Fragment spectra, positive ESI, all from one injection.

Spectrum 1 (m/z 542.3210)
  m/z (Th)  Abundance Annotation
  104.1068         37 C5H14NO+
  146.9812         25 C2H5NaO4P+
  184.0727         17
  337.2020          4
  337.2725         15
  338.2763          5
  359.2527          2
  439.2195          3
  473.1938          3
  483.2472        100 C23H41NaO7P+ (C3H9N lost)
  484.2501         28
  485.2534          6
  502.3282          4
  542.3191         16 C26H50NNaO7P+ (precursor)
Identity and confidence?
Ion C26H50NNaO7P+, likely [M+Na]+ of C26H50NO7P; structure open. Class: Glycerophospholipids. tR 8.5 min.

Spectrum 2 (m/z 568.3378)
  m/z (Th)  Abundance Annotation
  104.1066         22 C5H14NO+
  105.1089          2
  124.9995          7 C2H6O4P+
  166.0618          3
  184.0729        100 C5H15NO4P+
  185.0757          7
  507.2471          9
  508.2488          4
  550.3292          3
  551.3311          3
  566.3167          3
  568.3379         19 C30H51NO7P+ (precursor)
What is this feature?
LPC 22:6, C30H50NO7P, [M+H]+; lysophosphatidylcholine by its class-specific fragments. tR 8.6 min.

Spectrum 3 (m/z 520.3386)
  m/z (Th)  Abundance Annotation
  104.1066         17 C5H14NO+
  124.9991          7 C2H6O4P+
  146.9811         11
  184.0728        100 C5H15NO4P+
  185.0755          7
  258.1093          3
  313.2724         13 C19H37O3+
  314.2743          3
  337.2744          4
  459.2472          5
  460.2516          2
  502.3262          5 C26H49NO6P+ (H2O lost)
  520.3374         14 C26H51NO7P+ (precursor)
What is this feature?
Ion C26H51NO7P+, likely [M+H]+ of C26H50NO7P; structure open. tR 8.6 min.

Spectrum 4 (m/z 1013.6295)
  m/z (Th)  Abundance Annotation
  104.1046         37
  105.1075          2
  184.0688          2
  459.2365         37
  460.2402          9
  461.2406          2
  496.3262          5 C27H46NO7+
  510.3402          4
  515.3011          3
  518.3090        100
  519.3115         27
  520.3143          5
 1013.6281         17 C54H90N2NaO14+ (precursor)
What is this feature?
C27H45NO7, [2M+Na]+: Ser-CA or an isomer (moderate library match). C1C(O)CCC2(C)C1CC(O)C1C2CC(O)C2(C)C(C(C)CCC(=O)NC(CO)C(=O)O)CCC12 Ambiguous: Ser-aMCA (CC(CCC(=O)NC(CO)C(=O)O)C1CCC2C3C(O)C(O)C4CC(O)CCC4(C)C3CCC12C) fits too. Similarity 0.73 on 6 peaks. tR 8.7 min.

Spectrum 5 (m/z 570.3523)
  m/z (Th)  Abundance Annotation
  104.1071         14 C5H14NO+
  125.0001          8 C2H6O4P+
  146.0993          2
  171.1188          2
  184.0724        100 C5H15NO4P+
  185.0757         15
  186.0750          3
  258.1109          3
  313.2708          3
  387.2858          4
  552.3427          5 C30H51NO6P+ (H2O lost)
  553.3463          3
  570.3527         16 C30H53NO7P+ (precursor)
What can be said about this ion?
[M+H]+ of LPC 22:5, C30H52NO7P (rule-based lipid annotation). tR 8.7 min.

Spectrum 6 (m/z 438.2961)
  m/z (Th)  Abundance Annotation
  155.0101         10 C3H8O5P+
  266.2830        100 C18H36N+
  267.2854         23
  268.2912          2
  284.2931         28 C18H38NO+
  285.2961          5
  364.2585         11 C18H39NO4P+ (C3H6O2 lost)
  420.2866          9 C21H43NO5P+ (H2O lost)
  421.2892          2
  438.2951          9 C21H45NO6P+ (precursor)
What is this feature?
Tentative: LPE O-16:1 (C21H44NO6P, [M+H]+). Double-bond position and branching are not determined. Belongs to ether lysophosphatidylethanolamine. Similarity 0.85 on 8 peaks. tR 8.8 min.

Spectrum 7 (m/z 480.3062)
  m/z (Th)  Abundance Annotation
  104.1070         37 C5H14NO+
  109.1004          6   C8H13+
  121.0986          7
  124.9989         11 C2H6O4P+
  149.1313          6  C11H17+
  155.0110          7 C3H8O5P+
  165.0899          5 C10H13O2+
  167.9812          6
  184.0719         22 C5H15NO4P+
  265.2505          6 C18H33O+
  308.2925         15 C20H38NO+
  339.2871        100 C21H39O3+
  340.2908         18
  421.2090         10
What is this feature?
Composition C23H47NO7P+; not identified further. tR 8.8 min.

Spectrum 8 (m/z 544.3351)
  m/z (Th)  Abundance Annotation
  104.1066         41 C5H14NO+
  121.0993          5
  124.9998          4
  135.1128          5
  146.9808         29 C2H5NaO4P+
  147.9866          5
  176.9893          4
  184.0718         37
  339.2888         19 C21H39O3+
  340.2945          8
  441.2398          5
  485.2617        100 C23H43NaO7P+ (C3H9N lost)
  486.2630         40
  544.3348         19 C26H52NNaO7P+ (precursor)
Best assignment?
Ion C26H52NNaO7P+, likely [M+Na]+ of C26H52NO7P; structure open. Class: Glycerophospholipids. tR 8.9 min.

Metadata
Organism: Homo sapiens
MS platform: maXis
Preparation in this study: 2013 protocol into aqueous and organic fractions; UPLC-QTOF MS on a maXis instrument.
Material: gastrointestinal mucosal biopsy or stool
Method: aqueous extract, maXis
Study: Human dataset
